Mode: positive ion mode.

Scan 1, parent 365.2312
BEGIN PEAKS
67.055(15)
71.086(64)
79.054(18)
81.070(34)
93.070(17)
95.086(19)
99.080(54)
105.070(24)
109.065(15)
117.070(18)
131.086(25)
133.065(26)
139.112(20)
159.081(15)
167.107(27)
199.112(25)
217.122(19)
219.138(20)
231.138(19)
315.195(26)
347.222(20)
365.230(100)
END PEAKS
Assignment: Main product ions: 315.195 C20H27O3+, 167.107 C10H15O2+, 133.065 C9H9O+, 99.080 C6H11O+, 81.070 C6H9+, 71.086 C5H11+. Ion formula C21H33O5+; adduct and structure open. Confidence 0.99. Retention time: 4.4 min.
Possible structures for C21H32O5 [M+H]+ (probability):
CCCCCC(=O)C=CC1C(O)CC(=O)C1CC=CCCCC(=O)OC 0.32
not listed 0.68

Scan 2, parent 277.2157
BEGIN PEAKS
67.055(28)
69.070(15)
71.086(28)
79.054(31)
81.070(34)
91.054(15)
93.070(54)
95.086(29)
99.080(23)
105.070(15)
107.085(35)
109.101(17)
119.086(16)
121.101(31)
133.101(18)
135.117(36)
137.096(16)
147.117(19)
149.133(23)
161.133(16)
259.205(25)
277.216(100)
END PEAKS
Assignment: Ion formula C18H29O2+; adduct and structure open. Possibly formed in the source. Confidence 1.00. Retention time: 4.4 min.

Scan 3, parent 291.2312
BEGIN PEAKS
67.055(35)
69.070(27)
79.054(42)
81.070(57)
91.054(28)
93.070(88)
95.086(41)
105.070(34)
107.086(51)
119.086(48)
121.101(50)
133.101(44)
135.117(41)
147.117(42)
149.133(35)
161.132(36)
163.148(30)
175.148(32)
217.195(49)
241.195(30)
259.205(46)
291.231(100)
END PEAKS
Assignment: Peaks explained: 107.086 C8H11+, 93.070 C7H9+, 81.070 C6H9+. Ion formula C19H31O2+; adduct and structure open. Confidence 1.00. Retention time: 4.4 min.

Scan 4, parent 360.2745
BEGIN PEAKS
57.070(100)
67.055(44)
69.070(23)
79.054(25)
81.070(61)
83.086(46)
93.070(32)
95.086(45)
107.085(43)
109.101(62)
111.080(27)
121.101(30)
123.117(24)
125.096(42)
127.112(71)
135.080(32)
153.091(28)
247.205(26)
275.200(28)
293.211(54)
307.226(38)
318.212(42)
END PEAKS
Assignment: Likely formula C19H34O5 ([M+NH4]+, ion C19H38NO5+). Confidence 1.00. Retention time: 4.5 min.

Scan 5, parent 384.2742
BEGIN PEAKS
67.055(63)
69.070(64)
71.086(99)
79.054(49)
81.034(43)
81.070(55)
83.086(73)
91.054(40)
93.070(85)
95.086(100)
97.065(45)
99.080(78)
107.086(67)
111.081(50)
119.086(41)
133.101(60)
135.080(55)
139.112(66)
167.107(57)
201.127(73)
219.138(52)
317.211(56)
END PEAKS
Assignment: Fragment formulas: 95.086 C7H11+, 71.086 C5H11+. Likely formula C21H34O5 ([M+NH4]+, ion C21H38NO5+). Confidence 0.98. Retention time: 4.5 min.

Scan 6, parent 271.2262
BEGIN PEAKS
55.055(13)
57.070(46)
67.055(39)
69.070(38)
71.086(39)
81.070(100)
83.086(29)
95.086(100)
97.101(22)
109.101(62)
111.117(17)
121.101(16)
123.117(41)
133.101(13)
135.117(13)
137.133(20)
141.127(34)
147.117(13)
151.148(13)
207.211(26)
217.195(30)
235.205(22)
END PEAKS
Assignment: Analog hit: 8-hydroxy-8-(3-octyloxiran-2-yl)octanoic acid | CCCCCCCCC1OC1C(O)CCCCCCC(=O)O | [M+H-H2O]+ | delta -26.0157 | -C2H2. That gives C16H31O3+. The formula is firmer than the structure. Retention time: 4.5 min.

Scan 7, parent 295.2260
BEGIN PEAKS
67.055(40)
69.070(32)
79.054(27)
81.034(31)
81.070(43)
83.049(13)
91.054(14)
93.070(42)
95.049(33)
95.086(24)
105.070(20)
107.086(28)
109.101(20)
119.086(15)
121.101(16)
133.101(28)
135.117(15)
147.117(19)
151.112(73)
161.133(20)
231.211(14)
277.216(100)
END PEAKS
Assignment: Ion formula C18H31O3+; adduct and structure open. Confidence 1.00. Retention time: 4.5 min.

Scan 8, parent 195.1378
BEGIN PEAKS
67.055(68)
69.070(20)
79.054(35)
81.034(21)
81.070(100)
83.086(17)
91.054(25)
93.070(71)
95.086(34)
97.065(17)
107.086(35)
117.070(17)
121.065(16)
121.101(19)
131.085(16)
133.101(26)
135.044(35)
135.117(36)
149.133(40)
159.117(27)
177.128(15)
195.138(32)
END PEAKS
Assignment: Assigned ions: 93.070 C7H9+, 81.070 C6H9+, 67.055 C5H7+. Ion formula C12H19O2+; adduct and structure open. Confidence 1.00. Retention time: 4.6 min.

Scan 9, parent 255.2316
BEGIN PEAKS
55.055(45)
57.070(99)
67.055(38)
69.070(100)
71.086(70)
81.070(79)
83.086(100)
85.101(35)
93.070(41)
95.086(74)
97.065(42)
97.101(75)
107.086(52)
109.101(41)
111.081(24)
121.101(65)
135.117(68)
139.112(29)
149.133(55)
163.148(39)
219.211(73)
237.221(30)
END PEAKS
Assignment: Fragments: 83.086 C6H11+, 81.070 C6H9+, 69.070 C5H9+, 57.070 C4H9+. Ion formula C16H31O2+; adduct and structure open. Confidence 1.00. Retention time: 4.6 min.

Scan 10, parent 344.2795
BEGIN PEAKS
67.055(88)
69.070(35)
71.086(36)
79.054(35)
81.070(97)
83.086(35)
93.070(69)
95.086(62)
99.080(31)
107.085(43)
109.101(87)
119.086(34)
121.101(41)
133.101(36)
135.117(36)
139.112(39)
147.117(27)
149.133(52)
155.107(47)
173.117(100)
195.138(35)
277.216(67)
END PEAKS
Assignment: Assigned ions: 81.070 C6H9+, 67.055 C5H7+. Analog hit: 14-(hydroxymethyl)-5,9-dimethyltetracyclo[11.2.1.0,.0,]hexadecan-5-ol | CC1(O)CCCC2(C)C1CCC13CC(CO)C(CCC12)C3 | [M+NH4]+ | delta +34.0055 | +H2O2. Formula C19H34O4, [M+NH4]+. The formula is firmer than the structure. Retention time: 4.6 min.

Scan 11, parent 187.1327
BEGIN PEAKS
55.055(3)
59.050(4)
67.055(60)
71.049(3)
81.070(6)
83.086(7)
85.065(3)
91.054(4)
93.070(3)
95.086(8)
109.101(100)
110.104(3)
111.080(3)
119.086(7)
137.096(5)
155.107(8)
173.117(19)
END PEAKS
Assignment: Likely formula C10H18O3 ([M+H]+, ion C10H19O3+). Confidence 0.99. Retention time: 4.6 min.
Possible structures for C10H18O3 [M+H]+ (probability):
Methyl 9-oxononanoate, COC(=O)CCCCCCCC=O 0.33
not listed 0.67

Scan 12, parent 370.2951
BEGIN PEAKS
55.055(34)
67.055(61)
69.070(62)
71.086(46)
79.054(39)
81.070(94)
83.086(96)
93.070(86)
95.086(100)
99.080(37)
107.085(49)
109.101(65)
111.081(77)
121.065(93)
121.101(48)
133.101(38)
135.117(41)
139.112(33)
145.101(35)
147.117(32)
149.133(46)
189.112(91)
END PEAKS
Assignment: Likely formula C21H36O4 ([M+NH4]+, ion C21H40NO4+). Confidence 0.94. Retention time: 4.6 min.
Possible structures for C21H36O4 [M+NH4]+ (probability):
CCCCCC(C)(O)C=CC1CCC(=O)C1CCCCCCC(=O)O 0.05
9,11-methane-epoxy Prostaglandin F1alpha, CCCCCC(O)C=CC1C2CC(CO2)C1CCCCCCC(=O)O 0.04
CCCCCC=CCC1C2CC(OO2)C1CCCCCCCC(=O)O 0.04
5-(7-carboxyheptyl)-2-hexylcyclohex-3-ene-1-carboxylic acid, CCCCCCC1C=CC(CCCCCCCC(=O)O)CC1C(=O)O 0.03
not listed 0.84

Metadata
Source given for the study: environmental samples
Acquired on: Q Exactive
Study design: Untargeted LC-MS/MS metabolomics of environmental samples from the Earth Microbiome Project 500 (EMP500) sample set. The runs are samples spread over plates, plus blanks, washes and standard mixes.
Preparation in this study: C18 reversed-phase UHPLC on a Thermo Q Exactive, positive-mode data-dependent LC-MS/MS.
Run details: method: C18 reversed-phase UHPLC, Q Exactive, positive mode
Dataset: EMP 500 Metabolomics
